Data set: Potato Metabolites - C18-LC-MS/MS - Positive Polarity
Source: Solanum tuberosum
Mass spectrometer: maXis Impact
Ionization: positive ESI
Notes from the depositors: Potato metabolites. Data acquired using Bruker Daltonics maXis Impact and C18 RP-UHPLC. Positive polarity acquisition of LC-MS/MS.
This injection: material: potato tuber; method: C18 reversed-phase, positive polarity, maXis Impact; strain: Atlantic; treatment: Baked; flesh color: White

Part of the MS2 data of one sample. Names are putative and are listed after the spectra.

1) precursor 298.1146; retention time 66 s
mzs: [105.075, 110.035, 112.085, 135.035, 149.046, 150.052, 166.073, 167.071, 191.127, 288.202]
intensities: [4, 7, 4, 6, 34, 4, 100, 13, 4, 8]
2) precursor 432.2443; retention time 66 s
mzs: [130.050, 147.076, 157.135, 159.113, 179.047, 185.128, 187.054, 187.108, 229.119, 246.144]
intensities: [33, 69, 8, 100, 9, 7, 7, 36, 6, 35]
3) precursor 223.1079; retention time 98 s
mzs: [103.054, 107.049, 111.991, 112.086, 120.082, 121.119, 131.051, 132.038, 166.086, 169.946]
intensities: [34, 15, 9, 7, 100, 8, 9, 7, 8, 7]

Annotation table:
1 (298.1146): Ion formula C11H16N5O5+; adduct and structure open. Confidence 0.99.
Fragment ions: 166.073: C6H8N5O+; 110.035: C4H4N3O+
2 (432.2443): Ion C18H34N5O7+, likely [M+H]+ of C18H33N5O7; structure open. Class: Carboxylic acids and derivatives.
Fragment ions: 246.144: C10H20N3O4+; 229.119: C10H17N2O4+; 187.108: C8H15N2O3+; 185.128: C9H17N2O2+; 159.113: C7H15N2O2+; 147.076: C5H11N2O3+; 130.050: C5H8NO3+
Ranked candidates for C18H33N5O7 [M+H]+: 0.17 CC(C)C(NC(=O)C(N)CO)C(=O)NC(C(=O)NC(CCC(N)=O)C(=O)O)C(C)C (in silico); 0.83 other
3 (223.1079): Ion C11H15N2O3+, likely [M+H]+ of C11H14N2O3; structure open. Confidence 0.92.
Fragment ions: 166.086: C9H12NO2+ loss of C2H3NO; 107.049: C7H7O+; 103.054: C8H7+
Ranked candidates for C11H14N2O3 [M+H]+: 0.26 Glycyl-phenylalanine, NCC(=O)NC(Cc1ccccc1)C(=O)O; 0.74 other
